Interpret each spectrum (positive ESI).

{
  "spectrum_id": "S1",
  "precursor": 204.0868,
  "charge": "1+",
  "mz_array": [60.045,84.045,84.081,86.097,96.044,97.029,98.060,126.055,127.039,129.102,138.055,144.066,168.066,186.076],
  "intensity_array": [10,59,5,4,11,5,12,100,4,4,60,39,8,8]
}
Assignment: Level 2: N-acetylglucosamine | C8H15NO6 | [M+H-H2O]+ | CC(=O)NC1C(O)OC(CO)C(O)C1O Could also be N-Acetyl-D-Mannosamine (CC(O)=NC(C=O)C(O)C(O)C(O)CO). (Organic oxygen compounds > Organooxygen compounds). Observed at 58 s.
Peaks: 60.045 C2H6NO+ | 84.045 C4H6NO+ | 84.081 C5H10N+ | 96.044 C5H6NO+ | 97.029 C5H5O2+ | 98.060 C5H8NO+ | 126.055 C6H8NO2+ (C2H6O3 lost) | 127.039 C6H7O3+ (C2H7NO2 lost) | 138.055 C7H8NO2+ (CH6O3 lost) | 144.066 C6H10NO3+ (C2H4O2 lost) | 168.066 C8H10NO3+ (2 H2O lost) | 186.076 C8H12NO4+ (H2O lost)

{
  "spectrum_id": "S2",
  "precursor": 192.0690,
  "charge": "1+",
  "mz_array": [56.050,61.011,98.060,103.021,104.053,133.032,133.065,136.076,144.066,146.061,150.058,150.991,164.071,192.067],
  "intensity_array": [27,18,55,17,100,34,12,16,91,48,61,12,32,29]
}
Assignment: [M+H]+ of C7H13NO3S. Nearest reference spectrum N-acetyl-dl-methionine, CSCCC(NC(C)=O)C(=O)O; the fit is partial, so an isomer is as likely. The spectrum does not separate it from CCCC(=O)NC(CS)C(=O)O. (Carboxylic acids and derivatives). Observed at 59 s.
Peaks: 56.050 C3H6N+ | 61.011 C2H5S+ | 98.060 C5H8NO+ (C2H6O2S lost) | 104.053 C4H10NS+ (C3H4O3 lost) | 133.032 C5H9O2S+ (C2H5NO lost) | 144.066 C6H10NO3+ (CH4S lost) | 150.058 C5H12NO2S+ (C2H2O lost) | 192.067 C7H14NO3S+ (precursor)

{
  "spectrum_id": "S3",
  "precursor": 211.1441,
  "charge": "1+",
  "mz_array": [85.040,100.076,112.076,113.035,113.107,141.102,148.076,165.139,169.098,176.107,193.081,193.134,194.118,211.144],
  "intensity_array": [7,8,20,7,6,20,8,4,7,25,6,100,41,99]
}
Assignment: C11H19N2O2+; most likely C11H18N2O2 as [M+H]+. No structure assigned. Observed at 59 s.
Peaks: 85.040 C3H5N2O+ | 100.076 C5H10NO+ | 112.076 C6H10NO+ (C5H9NO lost) | 113.035 C4H5N2O2+ (C7H14 lost) | 113.107 C6H13N2+ (C5H6O2 lost) | 141.102 C7H13N2O+ (C4H6O lost) | 148.076 C9H10NO+ (C2H9NO lost) | 165.139 C10H17N2+ (CH2O2 lost) | 169.098 C8H13N2O2+ (C3H6 lost) | 176.107 C11H14NO+ (H2O + NH3 lost) | 193.134 C11H17N2O+ (H2O lost) | 194.118 C11H16NO2+ (NH3 lost) | 211.144 C11H19N2O2+ (precursor)

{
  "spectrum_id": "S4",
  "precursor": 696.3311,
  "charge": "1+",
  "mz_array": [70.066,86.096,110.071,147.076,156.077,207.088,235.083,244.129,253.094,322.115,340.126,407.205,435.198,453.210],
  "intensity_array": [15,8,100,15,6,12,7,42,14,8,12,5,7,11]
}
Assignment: C29H46N9O11+; most likely C29H45N9O11 as [M+H]+. No structure assigned. Class: Polypeptides. Observed at 60 s.
Peaks: 70.066 C4H8N+ | 86.096 C5H12N+ | 110.071 C5H8N3+ | 147.076 C5H11N2O3+ | 156.077 C6H10N3O2+ | 207.088 C9H11N4O2+ | 235.083 C10H11N4O3+ | 244.129 C10H18N3O4+ | 253.094 C10H13N4O4+ | 322.115 C13H16N5O5+ | 340.126 C13H18N5O6+ | 407.205 C18H27N6O5+ | 435.198 C18H31N2O10+

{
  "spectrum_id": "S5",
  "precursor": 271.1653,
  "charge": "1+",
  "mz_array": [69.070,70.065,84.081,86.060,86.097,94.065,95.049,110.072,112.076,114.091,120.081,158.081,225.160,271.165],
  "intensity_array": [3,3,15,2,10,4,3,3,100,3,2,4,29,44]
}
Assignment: Level 3: related to the [M+H]+ ion of Pro-ile, CCC(C)C(NC(=O)C1CCCN1)C(=O)O, with +C2H2O (+42.0106 Da). That gives C13H22N2O4 ([M+H]+). The formula is firmer than the structure. Observed at 60 s.
Peaks: 69.070 C5H9+ | 70.065 C4H8N+ | 84.081 C5H10N+ | 86.097 C5H12N+ | 112.076 C6H10NO+ | 114.091 C6H12NO+ | 120.081 C8H10N+ | 158.081 C7H12NO3+ | 225.160 C12H21N2O2+ (CH2O2 lost) | 271.165 C13H23N2O4+ (precursor)

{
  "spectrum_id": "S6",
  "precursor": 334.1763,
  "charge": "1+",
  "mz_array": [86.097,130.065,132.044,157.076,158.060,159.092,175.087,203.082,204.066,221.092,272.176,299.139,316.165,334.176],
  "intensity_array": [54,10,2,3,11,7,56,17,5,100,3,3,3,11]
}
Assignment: C17H24N3O4+; most likely C17H23N3O4 as [M+H]+. No structure assigned. Class: Carboxylic acids and derivatives. Observed at 61 s.
Candidates for C17H23N3O4 [M+H]+, with the chance of each: CC(C)CC(N)C(=O)NC(CC1C(=O)Nc2ccccc21)C(=O)O (in silico), p=0.11 | something else, p=0.89
Peaks: 86.097 C5H12N+ | 130.065 C9H8N+ | 158.060 C10H8NO+ | 159.092 C10H11N2+ | 175.087 C10H11N2O+ | 203.082 C11H11N2O2+ | 204.066 C11H10NO3+ | 221.092 C11H13N2O3+ | 334.176 C17H24N3O4+ (precursor)

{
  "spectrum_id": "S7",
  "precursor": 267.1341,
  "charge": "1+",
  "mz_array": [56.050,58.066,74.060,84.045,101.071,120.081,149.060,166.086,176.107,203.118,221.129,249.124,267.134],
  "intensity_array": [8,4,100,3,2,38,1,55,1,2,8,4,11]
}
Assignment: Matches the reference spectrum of H-Thr-Phe-OH. Formula C13H18N2O4, ion [M+H]+, structure CC(O)C(N)C(=O)NC(Cc1ccccc1)C(=O)O. Belongs to Organic acids and derivatives / Carboxylic acids and derivatives. Observed at 61 s.
Peaks: 56.050 C3H6N+ | 58.066 C3H8N+ | 74.060 C3H8NO+ | 84.045 C4H6NO+ | 101.071 C4H9N2O+ | 120.081 C8H10N+ phenylalanine immonium | 149.060 C9H9O2+ (*C(Cc1ccccc1)C(=O)O) | 166.086 C9H12NO2+ (*NC(Cc1ccccc1)C(=O)O) | 176.107 C11H14NO+ (C2H5NO3 lost) | 203.118 C12H15N2O+ (CH2O2 + H2O lost) | 221.129 C12H17N2O2+ (CH2O2 lost) | 249.124 C13H17N2O3+ (H2O lost) | 267.134 C13H19N2O4+ (precursor)

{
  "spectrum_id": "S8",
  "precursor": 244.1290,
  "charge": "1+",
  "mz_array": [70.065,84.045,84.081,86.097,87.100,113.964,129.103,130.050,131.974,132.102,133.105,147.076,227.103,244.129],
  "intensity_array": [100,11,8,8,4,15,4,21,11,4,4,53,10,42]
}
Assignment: Ion formula C10H18N3O4+; adduct and structure open. Class: Carboxylic acids and derivatives. Possibly formed in the source. Observed at 65 s.
Peaks: 70.065 C4H8N+ | 84.045 C4H6NO+ | 84.081 C5H10N+ | 86.097 C5H12N+ | 129.103 C6H13N2O+ | 130.050 C5H8NO3+ | 147.076 C5H11N2O3+ (C5H7NO lost) | 227.103 C10H15N2O4+ (NH3 lost) | 244.129 C10H18N3O4+ (precursor)

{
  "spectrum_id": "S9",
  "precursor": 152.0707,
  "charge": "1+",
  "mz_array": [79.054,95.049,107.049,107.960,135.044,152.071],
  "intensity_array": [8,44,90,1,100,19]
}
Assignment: Ion formula C8H10NO2+; adduct and structure open. Observed at 66 s.
Peaks: 79.054 C6H7+ (C2H3NO2 lost) | 95.049 C6H7O+ (C2H3NO lost) | 107.049 C7H7O+ (CH3NO lost) | 135.044 C8H7O2+ (NH3 lost) | 152.071 C8H10NO2+ (precursor)

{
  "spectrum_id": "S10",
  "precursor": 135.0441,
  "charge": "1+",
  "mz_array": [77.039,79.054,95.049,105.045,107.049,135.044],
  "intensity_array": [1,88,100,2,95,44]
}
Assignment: Ion formula C8H7O2+; adduct and structure open. Observed at 67 s.
Peaks: 79.054 C6H7+ (C2O2 lost) | 107.049 C7H7O+ (CO lost) | 135.044 C8H7O2+ (precursor)

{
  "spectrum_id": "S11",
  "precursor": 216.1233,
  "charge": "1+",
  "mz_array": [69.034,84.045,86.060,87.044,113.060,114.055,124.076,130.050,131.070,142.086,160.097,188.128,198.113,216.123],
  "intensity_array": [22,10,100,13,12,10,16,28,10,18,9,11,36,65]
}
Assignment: Level 3: related to the [M+H-H2O]+ ion of pantothenic acid, CC(C)(CO)C(O)C(=O)NCCC(=O)O, with +CH2 (+14.0157 Da). That gives C10H18NO4+. Suggests one more CH2 (methylated form or homolog). The link is tentative. Observed at 68 s.
Peaks: 69.034 C4H5O+ | 84.045 C4H6NO+ | 86.060 C4H8NO+ | 87.044 C4H7O2+ | 113.060 C6H9O2+ | 114.055 C5H8NO2+ | 124.076 C7H10NO+ (C3H8O3 lost) | 130.050 C5H8NO3+ (C5H10O lost) | 131.070 C6H11O3+ (C4H7NO lost) | 142.086 C7H12NO2+ (C3H6O2 lost) | 160.097 C7H14NO3+ (C3H4O lost) | 188.128 C9H18NO3+ (CO lost) | 198.113 C10H16NO3+ (H2O lost) | 216.123 C10H18NO4+ (precursor)

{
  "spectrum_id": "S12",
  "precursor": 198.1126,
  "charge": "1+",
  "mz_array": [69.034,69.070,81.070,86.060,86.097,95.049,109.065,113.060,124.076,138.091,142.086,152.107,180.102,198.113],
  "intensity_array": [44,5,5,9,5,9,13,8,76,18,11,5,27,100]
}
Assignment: Ion formula C10H16NO3+; adduct and structure open. Observed at 68 s.
Peaks: 69.034 C4H5O+ | 69.070 C5H9+ | 81.070 C6H9+ | 86.060 C4H8NO+ | 86.097 C5H12N+ | 95.049 C6H7O+ | 109.065 C7H9O+ (C3H7NO2 lost) | 113.060 C6H9O2+ (C4H7NO lost) | 124.076 C7H10NO+ (C3H6O2 lost) | 138.091 C8H12NO+ (C2H4O2 lost) | 142.086 C7H12NO2+ (C3H4O lost) | 152.107 C9H14NO+ (CH2O2 lost) | 180.102 C10H14NO2+ (H2O lost) | 198.113 C10H16NO3+ (precursor)

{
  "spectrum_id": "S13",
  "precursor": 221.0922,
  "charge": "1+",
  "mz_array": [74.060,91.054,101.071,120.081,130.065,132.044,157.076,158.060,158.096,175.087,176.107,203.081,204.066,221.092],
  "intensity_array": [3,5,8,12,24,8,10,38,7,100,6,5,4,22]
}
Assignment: Ion formula C11H13N2O3+; adduct and structure open. Observed at 69 s.
Peaks: 91.054 C7H7+ | 101.071 C4H9N2O+ | 120.081 C8H10N+ | 130.065 C9H8N+ (C2H5NO3 lost) | 132.044 C8H6NO+ (C3H7NO2 lost) | 157.076 C10H9N2+ (CH2O2 + H2O lost) | 158.060 C10H8NO+ (CH5NO2 lost) | 175.087 C10H11N2O+ (CH2O2 lost) | 203.081 C11H11N2O2+ (H2O lost) | 221.092 C11H13N2O3+ (precursor)

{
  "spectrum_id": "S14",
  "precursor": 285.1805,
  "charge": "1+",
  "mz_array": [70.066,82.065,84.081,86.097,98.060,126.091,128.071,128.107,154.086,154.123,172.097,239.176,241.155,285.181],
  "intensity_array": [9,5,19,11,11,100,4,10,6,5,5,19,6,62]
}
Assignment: C14H25N2O4+; most likely C14H24N2O4 as [M+H]+. No structure assigned. Class: Carboxylic acids and derivatives. Observed at 71 s.
Peaks: 70.066 C4H8N+ | 82.065 C5H8N+ | 84.081 C5H10N+ | 86.097 C5H12N+ | 98.060 C5H8NO+ | 126.091 C7H12NO+ | 128.071 C6H10NO2+ | 128.107 C7H14NO+ | 154.086 C8H12NO2+ | 154.123 C9H16NO+ | 172.097 C8H14NO3+ | 239.176 C13H23N2O2+ (CH2O2 lost) | 241.155 C12H21N2O3+ (C2H4O lost) | 285.181 C14H25N2O4+ (precursor)

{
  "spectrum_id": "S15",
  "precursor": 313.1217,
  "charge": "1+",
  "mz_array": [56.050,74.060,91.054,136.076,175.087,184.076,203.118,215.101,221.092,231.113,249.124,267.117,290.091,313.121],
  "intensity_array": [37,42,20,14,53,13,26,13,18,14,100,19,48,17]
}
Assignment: C14H21N2O4S+; most likely C14H20N2O4S as [M+H]+. No structure assigned. Class: Carboxylic acids and derivatives. Observed at 71 s.
Candidates for C14H20N2O4S [M+H]+, with the chance of each: CS(=O)CCC(N)C(=O)NC(Cc1ccccc1)C(=O)O (in silico), p=0.22 | something else, p=0.78
Peaks: 56.050 C3H6N+ | 74.060 C3H8NO+ | 91.054 C7H7+ | 136.076 C8H10NO+ | 175.087 C10H11N2O+ | 184.076 C12H10NO+ | 203.118 C12H15N2O+ | 221.092 C11H13N2O3+ (C3H8OS lost) | 231.113 C13H15N2O2+ (CH6O2S lost) | 249.124 C13H17N2O3+ (CH4OS lost) | 267.117 C13H19N2O2S+ (CH2O2 lost) | 313.121 C14H21N2O4S+ (precursor)

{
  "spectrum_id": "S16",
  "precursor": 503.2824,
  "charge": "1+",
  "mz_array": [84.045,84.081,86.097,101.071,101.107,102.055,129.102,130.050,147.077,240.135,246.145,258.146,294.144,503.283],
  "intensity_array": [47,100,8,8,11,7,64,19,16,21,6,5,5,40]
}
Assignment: C21H39N6O8+; most likely C21H38N6O8 as [M+H]+. No structure assigned. Observed at 72 s.
Candidates for C21H38N6O8 [M+H]+, with the chance of each: CC(C)CC(NC(=O)C(CC(N)=O)NC(=O)C(CCC(=O)O)NC(=O)C(N)CCCCN)C(=O)O (in silico), p=0.11 | CCC(C)C(NC(=O)C(CC(N)=O)NC(=O)C(CCC(=O)O)NC(=O)C(N)CCCCN)C(=O)O (in silico), p=0.03 | something else, p=0.86
Peaks: 84.045 C4H6NO+ | 84.081 C5H10N+ | 86.097 C5H12N+ | 101.071 C4H9N2O+ | 101.107 C5H13N2+ | 102.055 C4H8NO2+ | 129.102 C6H13N2O+ | 130.050 C5H8NO3+ | 147.077 C5H11N2O3+ | 240.135 C11H18N3O3+ | 246.145 C10H20N3O4+ | 258.146 C11H20N3O4+ | 503.283 C21H39N6O8+ (precursor)

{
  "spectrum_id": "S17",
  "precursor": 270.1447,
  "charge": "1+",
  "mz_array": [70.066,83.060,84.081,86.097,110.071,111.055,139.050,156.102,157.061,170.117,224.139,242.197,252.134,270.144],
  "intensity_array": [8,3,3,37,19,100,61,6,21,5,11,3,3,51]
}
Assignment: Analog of Histidinyl-Leucine (CC(C)CC(NC(=O)C(N)Cc1c[nH]cn1)C(=O)O); mass difference +0.9840, +O -HN. So [M+H]+ of C12H19N3O4. The link is tentative. Observed at 72 s.
Peaks: 70.066 C4H8N+ | 83.060 C4H7N2+ | 84.081 C5H10N+ | 86.097 C5H12N+ | 110.071 C5H8N3+ | 111.055 C5H7N2O+ | 139.050 C6H7N2O2+ | 157.061 C6H9N2O3+ | 224.139 C11H18N3O2+ (CH2O2 lost) | 252.134 C12H18N3O3+ (H2O lost) | 270.144 C12H20N3O4+ (precursor)

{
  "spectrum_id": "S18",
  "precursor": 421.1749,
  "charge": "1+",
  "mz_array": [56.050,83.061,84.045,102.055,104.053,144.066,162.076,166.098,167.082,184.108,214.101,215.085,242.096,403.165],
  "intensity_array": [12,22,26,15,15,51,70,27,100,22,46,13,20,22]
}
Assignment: C16H29N4O7S+; most likely C16H28N4O7S as [M+H]+. No structure assigned. Observed at 73 s.
Candidates for C16H28N4O7S [M+H]+, with the chance of each: COC(=O)C(CCC(=O)O)NC(=O)C(CCSC)NC(=O)C(N)CCC(N)=O (in silico), p=0.19 | something else, p=0.81
Peaks: 56.050 C3H6N+ | 83.061 C4H7N2+ | 84.045 C4H6NO+ | 102.055 C4H8NO2+ | 104.053 C4H10NS+ | 144.066 C6H10NO3+ | 162.076 C6H12NO4+ | 166.098 C8H12N3O+ | 167.082 C8H11N2O2+ | 184.108 C8H14N3O2+ | 214.101 C9H16N3OS+ | 215.085 C9H15N2O2S+ | 242.096 C10H16N3O2S+ | 403.165 C16H27N4O6S+ (H2O lost)

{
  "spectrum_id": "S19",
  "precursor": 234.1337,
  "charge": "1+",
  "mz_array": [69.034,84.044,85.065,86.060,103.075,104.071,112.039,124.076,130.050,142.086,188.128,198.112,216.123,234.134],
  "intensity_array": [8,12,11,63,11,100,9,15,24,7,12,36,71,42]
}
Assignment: [M+H]+ of C10H19NO5. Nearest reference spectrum Hopantenic acid, CC(C)(CO)C(O)C(=O)NCCCC(=O)O; the fit is partial, so an isomer is as likely. Class: Organic acids and derivatives > Carboxylic acids and derivatives. Observed at 76 s.
Peaks: 69.034 C4H5O+ | 84.044 C4H6NO+ | 85.065 C5H9O+ | 86.060 C4H8NO+ | 103.075 C5H11O2+ | 104.071 C4H10NO2+ | 112.039 C5H6NO2+ | 130.050 C5H8NO3+ | 198.112 C10H16NO3+ (2 H2O lost) | 216.123 C10H18NO4+ (H2O lost) | 234.134 C10H20NO5+ (precursor)

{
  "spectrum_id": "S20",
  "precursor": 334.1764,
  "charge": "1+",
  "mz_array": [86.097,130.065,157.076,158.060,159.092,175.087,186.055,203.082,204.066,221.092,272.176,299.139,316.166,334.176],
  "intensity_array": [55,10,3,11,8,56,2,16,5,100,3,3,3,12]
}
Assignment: C17H24N3O4+; most likely C17H23N3O4 as [M+H]+. No structure assigned. Class: Carboxylic acids and derivatives. Observed at 82 s.
Candidates for C17H23N3O4 [M+H]+, with the chance of each: CC(C)CC(N)C(=O)NC(CC1C(=O)Nc2ccccc21)C(=O)O (in silico), p=0.11 | something else, p=0.89
Peaks: 86.097 C5H12N+ | 130.065 C9H8N+ | 158.060 C10H8NO+ | 159.092 C10H11N2+ | 175.087 C10H11N2O+ | 203.082 C11H11N2O2+ | 204.066 C11H10NO3+ | 221.092 C11H13N2O3+ | 334.176 C17H24N3O4+ (precursor)

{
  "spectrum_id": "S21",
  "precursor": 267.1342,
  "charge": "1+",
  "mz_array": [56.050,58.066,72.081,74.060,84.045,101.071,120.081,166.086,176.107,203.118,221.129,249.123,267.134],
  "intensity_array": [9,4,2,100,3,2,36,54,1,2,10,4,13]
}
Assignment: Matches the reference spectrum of H-Thr-Phe-OH. Formula C13H18N2O4, ion [M+H]+, structure O=C(NC(Cc1ccccc1)C(=O)O)C(N)C(C)O. Belongs to Organic acids and derivatives / Carboxylic acids and derivatives. Observed at 82 s.
Peaks: 56.050 C3H6N+ | 58.066 C3H8N+ | 72.081 C4H10N+ | 74.060 C3H8NO+ | 84.045 C4H6NO+ | 101.071 C4H9N2O+ | 120.081 C8H10N+ phenylalanine immonium | 166.086 C9H12NO2+ (*NC(Cc1ccccc1)C(=O)O) | 176.107 C11H14NO+ (C2H5NO3 lost) | 203.118 C12H15N2O+ (CH2O2 + H2O lost) | 221.129 C12H17N2O2+ (CH2O2 lost) | 249.123 C13H17N2O3+ (H2O lost) | 267.134 C13H19N2O4+ (precursor)

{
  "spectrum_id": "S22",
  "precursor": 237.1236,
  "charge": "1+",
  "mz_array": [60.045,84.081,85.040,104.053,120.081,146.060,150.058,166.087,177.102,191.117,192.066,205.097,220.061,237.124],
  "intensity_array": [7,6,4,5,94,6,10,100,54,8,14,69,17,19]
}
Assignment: C12H17N2O3+; most likely C12H16N2O3 as [M+H]+. No structure assigned. Observed at 83 s.
Candidates for C12H16N2O3 [M+H]+, with the chance of each: Ala-phe, CC(N)C(=O)NC(Cc1ccccc1)C(=O)O, p=0.09 | beta-Ala-Phe, NCCC(=O)NC(Cc1ccccc1)C(=O)O, p=0.08 | something else, p=0.83
Peaks: 60.045 C2H6NO+ | 84.081 C5H10N+ | 85.040 C3H5N2O+ | 120.081 C8H10N+ | 146.060 C9H8NO+ (C3H9NO2 lost) | 166.087 C9H12NO2+ (C3H5NO lost) | 177.102 C10H13N2O+ (C2H4O2 lost) | 192.066 C10H10NO3+ (C2H7N lost) | 205.097 C11H13N2O2+ (CH4O lost) | 237.124 C12H17N2O3+ (precursor)

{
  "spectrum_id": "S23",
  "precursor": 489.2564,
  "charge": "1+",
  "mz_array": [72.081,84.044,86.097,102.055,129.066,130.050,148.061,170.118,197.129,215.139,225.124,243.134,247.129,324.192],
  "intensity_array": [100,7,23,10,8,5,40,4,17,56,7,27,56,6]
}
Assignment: C21H37N4O9+; most likely C21H36N4O9 as [M+H]+. No structure assigned. Class: Polypeptides. Observed at 84 s.
Candidates for C21H36N4O9 [M+H]+, with the chance of each: CC(C)CC(NC(=O)C(N)CCC(=O)O)C(=O)NC(C(=O)NC(CCC(=O)O)C(=O)O)C(C)C (in silico), p=0.06 | CCC(C)C(NC(=O)C(N)CCC(=O)O)C(=O)NC(C(=O)NC(CCC(=O)O)C(=O)O)C(C)C (in silico), p=0.04 | something else, p=0.90
Peaks: 72.081 C4H10N+ | 84.044 C4H6NO+ | 86.097 C5H12N+ | 102.055 C4H8NO2+ | 129.066 C5H9N2O2+ | 130.050 C5H8NO3+ | 148.061 C5H10NO4+ | 170.118 C9H16NO2+ | 197.129 C10H17N2O2+ | 215.139 C10H19N2O3+ | 225.124 C11H17N2O3+ | 243.134 C11H19N2O4+ | 247.129 C10H19N2O5+ | 324.192 C16H26N3O4+

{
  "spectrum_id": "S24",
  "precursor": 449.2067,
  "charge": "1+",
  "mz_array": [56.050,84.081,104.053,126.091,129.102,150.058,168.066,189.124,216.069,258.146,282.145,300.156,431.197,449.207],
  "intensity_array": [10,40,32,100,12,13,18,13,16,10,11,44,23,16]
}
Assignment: C18H33N4O7S+; most likely C18H32N4O7S as [M+H]+. No structure assigned. Class: Carboxylic acids and derivatives. Observed at 85 s.
Candidates for C18H32N4O7S [M+H]+, with the chance of each: CSCCC(NC(=O)CCC(N)C(=O)NC(CCCCNC(C)=O)C(=O)O)C(=O)O (in silico), p=0.13 | something else, p=0.87
Peaks: 56.050 C3H6N+ | 84.081 C5H10N+ | 104.053 C4H10NS+ | 126.091 C7H12NO+ | 129.102 C6H13N2O+ | 150.058 C5H12NO2S+ | 168.066 C8H10NO3+ | 189.124 C8H17N2O3+ | 216.069 C9H14NO3S+ | 258.146 C11H20N3O4+ | 282.145 C13H20N3O4+ | 300.156 C13H22N3O5+ | 431.197 C18H31N4O6S+ (H2O lost) | 449.207 C18H33N4O7S+ (precursor)

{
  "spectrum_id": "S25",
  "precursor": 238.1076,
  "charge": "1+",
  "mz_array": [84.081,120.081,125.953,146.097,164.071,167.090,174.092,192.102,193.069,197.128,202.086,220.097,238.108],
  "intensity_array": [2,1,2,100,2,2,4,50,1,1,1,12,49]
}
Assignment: C12H16NO4+; most likely C12H15NO4 as [M+H]+. No structure assigned. Class: Carboxylic acids and derivatives. Observed at 86 s.
Candidates for C12H15NO4 [M+H]+, with the chance of each: 1-carboxyethylphenylalanine, CC(NC(Cc1ccccc1)C(=O)O)C(=O)O, p=0.30 | something else, p=0.70
Peaks: 146.097 C10H12N+ (C2H4O4 lost) | 174.092 C11H12NO+ (CH2O2 + H2O lost) | 192.102 C11H14NO2+ (CH2O2 lost) | 220.097 C12H14NO3+ (H2O lost) | 238.108 C12H16NO4+ (precursor)

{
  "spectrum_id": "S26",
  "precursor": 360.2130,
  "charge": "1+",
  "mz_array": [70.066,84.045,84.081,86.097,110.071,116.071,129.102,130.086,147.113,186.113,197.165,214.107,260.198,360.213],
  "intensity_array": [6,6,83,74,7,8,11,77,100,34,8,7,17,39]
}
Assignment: C16H30N3O6+; most likely C16H29N3O6 as [M+H]+. No structure assigned. Observed at 88 s.
Candidates for C16H29N3O6 [M+H]+, with the chance of each: CC(C)CC(NC(=O)CCC(=O)O)C(=O)NC(CCCCN)C(=O)O (in silico), p=0.07 | CCC(C)C(NC(=O)CCC(=O)O)C(=O)NC(CCCCN)C(=O)O (in silico), p=0.04 | something else, p=0.89
Peaks: 70.066 C4H8N+ | 84.045 C4H6NO+ | 84.081 C5H10N+ | 86.097 C5H12N+ | 110.071 C5H8N3+ | 116.071 C5H10NO2+ | 129.102 C6H13N2O+ | 130.086 C6H12NO2+ | 147.113 C6H15N2O2+ | 186.113 C9H16NO3+ | 197.165 C11H21N2O+ | 214.107 C10H16NO4+ | 260.198 C12H26N3O3+ | 360.213 C16H30N3O6+ (precursor)

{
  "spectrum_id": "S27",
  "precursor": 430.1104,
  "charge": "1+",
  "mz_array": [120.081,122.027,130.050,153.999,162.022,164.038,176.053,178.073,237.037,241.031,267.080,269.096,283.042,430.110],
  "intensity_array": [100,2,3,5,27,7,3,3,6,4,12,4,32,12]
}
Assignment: C17H24N3O6S2+; most likely C17H23N3O6S2 as [M+H]+. No structure assigned. Class: Carboxylic acids and derivatives. Observed at 90 s.
Candidates for C17H23N3O6S2 [M+H]+, with the chance of each: CC(=O)NC(CSSCC(NC(=O)C(N)Cc1ccccc1)C(=O)O)C(=O)O (in silico), p=0.21 | something else, p=0.79
Peaks: 120.081 C8H10N+ | 153.999 C3H8NO2S2+ | 162.022 C5H8NO3S+ | 164.038 C5H10NO3S+ | 267.080 C12H15N2O3S+ | 430.110 C17H24N3O6S2+ (precursor)

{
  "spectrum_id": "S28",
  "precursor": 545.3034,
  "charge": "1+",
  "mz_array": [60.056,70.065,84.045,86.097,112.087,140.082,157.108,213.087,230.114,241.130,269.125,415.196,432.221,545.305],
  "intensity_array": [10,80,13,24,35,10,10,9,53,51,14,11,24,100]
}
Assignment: C22H41N8O8+; most likely C22H40N8O8 as [M+H]+. No structure assigned. Class: Polypeptides. Observed at 91 s.
Peaks: 70.065 C4H8N+ | 84.045 C4H6NO+ | 86.097 C5H12N+ | 112.087 C5H10N3+ | 140.082 C6H10N3O+ | 157.108 C6H13N4O+ | 213.087 C9H13N2O4+ | 230.114 C9H16N3O4+ | 241.130 C10H17N4O3+ | 269.125 C11H17N4O4+ | 432.221 C16H30N7O7+ | 545.305 C22H41N8O8+ (precursor)

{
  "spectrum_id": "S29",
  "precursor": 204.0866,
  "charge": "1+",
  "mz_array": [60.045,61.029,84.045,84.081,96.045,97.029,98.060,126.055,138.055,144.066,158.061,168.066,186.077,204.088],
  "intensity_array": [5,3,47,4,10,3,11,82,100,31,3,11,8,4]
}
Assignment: N-acetylglucosamine, C8H15NO6, [M+H-H2O]+, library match (level 2). SMILES CC(=O)NC1C(O)OC(CO)C(O)C1O The isomer N-Acetyl-D-Mannosamine (CC(O)=NC(C=O)C(O)C(O)C(O)CO) fits about as well. (Organic oxygen compounds / Organooxygen compounds). Observed at 92 s.
Peaks: 60.045 C2H6NO+ | 61.029 C2H5O2+ | 84.045 C4H6NO+ | 96.045 C5H6NO+ | 97.029 C5H5O2+ | 98.060 C5H8NO+ | 126.055 C6H8NO2+ (C2H6O3 lost) | 138.055 C7H8NO2+ (CH6O3 lost) | 144.066 C6H10NO3+ (C2H4O2 lost) | 168.066 C8H10NO3+ (2 H2O lost) | 186.077 C8H12NO4+ (H2O lost) | 204.088 C8H14NO5+ (precursor)

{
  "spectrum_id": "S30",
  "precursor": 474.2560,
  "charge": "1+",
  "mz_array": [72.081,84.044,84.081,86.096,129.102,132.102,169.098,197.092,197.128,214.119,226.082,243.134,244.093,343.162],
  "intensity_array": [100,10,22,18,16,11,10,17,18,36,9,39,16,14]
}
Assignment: C20H36N5O8+; most likely C20H35N5O8 as [M+H]+. No structure assigned. Observed at 96 s.
Candidates for C20H35N5O8 [M+H]+, with the chance of each: CC(C)CC(NC(=O)C(CCC(=O)O)NC(=O)C(CC(N)=O)NC(=O)C(N)C(C)C)C(=O)O (in silico), p=0.10 | CCC(C)C(NC(=O)C(CCC(=O)O)NC(=O)C(CC(N)=O)NC(=O)C(N)C(C)C)C(=O)O (in silico), p=0.05 | something else, p=0.85
Peaks: 72.081 C4H10N+ | 84.044 C4H6NO+ | 84.081 C5H10N+ | 86.096 C5H12N+ | 129.102 C6H13N2O+ | 132.102 C6H14NO2+ | 169.098 C8H13N2O2+ | 197.092 C9H13N2O3+ | 197.128 C10H17N2O2+ | 214.119 C9H16N3O3+ | 226.082 C9H12N3O4+ | 243.134 C11H19N2O4+ | 244.093 C9H14N3O5+ | 343.162 C14H23N4O6+

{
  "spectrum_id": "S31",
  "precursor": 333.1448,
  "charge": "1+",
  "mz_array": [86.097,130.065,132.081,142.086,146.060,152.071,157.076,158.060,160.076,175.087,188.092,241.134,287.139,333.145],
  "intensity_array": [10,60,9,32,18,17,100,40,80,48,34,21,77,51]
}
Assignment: C17H21N2O5+; most likely C17H20N2O5 as [M+H]+. No structure assigned. Observed at 96 s.
Candidates for C17H20N2O5 [M+H]+, with the chance of each: CC(C)CC1(C(=O)O)NC(C(=O)O)CC12C(=O)Nc1ccccc12 (in silico), p=0.12 | something else, p=0.88
Peaks: 86.097 C5H12N+ | 130.065 C9H8N+ | 132.081 C9H10N+ | 142.086 C7H12NO2+ | 146.060 C9H8NO+ | 152.071 C8H10NO2+ | 157.076 C10H9N2+ | 158.060 C10H8NO+ | 160.076 C10H10NO+ | 175.087 C10H11N2O+ | 188.092 C8H14NO4+ | 241.134 C15H17N2O+ (C2H4O4 lost) | 287.139 C16H19N2O3+ (CH2O2 lost) | 333.145 C17H21N2O5+ (precursor)

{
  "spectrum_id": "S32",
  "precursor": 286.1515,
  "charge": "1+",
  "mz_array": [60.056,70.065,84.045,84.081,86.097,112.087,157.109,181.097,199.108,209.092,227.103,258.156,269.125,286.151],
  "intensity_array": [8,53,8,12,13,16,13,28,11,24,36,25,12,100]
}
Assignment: Ion formula C11H20N5O4+; adduct and structure open. Class: Carboxylic acids and derivatives. Observed at 97 s.
Candidates for C11H19N5O4 [M+H]+, with the chance of each: cyclo(L-arginyl-glutamyl), N=C(N)NCCCC1NC(=O)C(CCC(=O)O)NC1=O, p=0.34 | NC(N)=NCCCC(NC(=O)C1CCC(=O)N1)C(=O)O, p=0.04 | CC1OC(=O)C(CCCNC(=N)N)NC(=O)CNC1=O (in silico), p=0.03 | something else, p=0.59
Peaks: 70.065 C4H8N+ | 84.045 C4H6NO+ | 84.081 C5H10N+ | 86.097 C5H12N+ | 112.087 C5H10N3+ | 157.109 C6H13N4O+ | 181.097 C9H13N2O2+ | 199.108 C9H15N2O3+ (C2H5N3O lost) | 209.092 C10H13N2O3+ (CH7N3O lost) | 227.103 C10H15N2O4+ (CH5N3 lost) | 258.156 C10H20N5O3+ (CO lost) | 269.125 C11H17N4O4+ (NH3 lost) | 286.151 C11H20N5O4+ (precursor)

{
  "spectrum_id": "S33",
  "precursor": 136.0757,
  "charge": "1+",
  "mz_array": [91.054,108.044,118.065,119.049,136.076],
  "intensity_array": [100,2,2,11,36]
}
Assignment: Ion formula C8H10NO+; adduct and structure open. Class: Benzene and substituted derivatives. Observed at 97 s.
Peaks: 91.054 C7H7+ (CH3NO lost) | 119.049 C8H7O+ (NH3 lost) | 136.076 C8H10NO+ (precursor)

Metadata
Study organism: Bacteria
Acquired on: Q Exactive
Run details: treatment: iron added; strain: JB182
Data set: Cheese culture extracts 20190516
Repository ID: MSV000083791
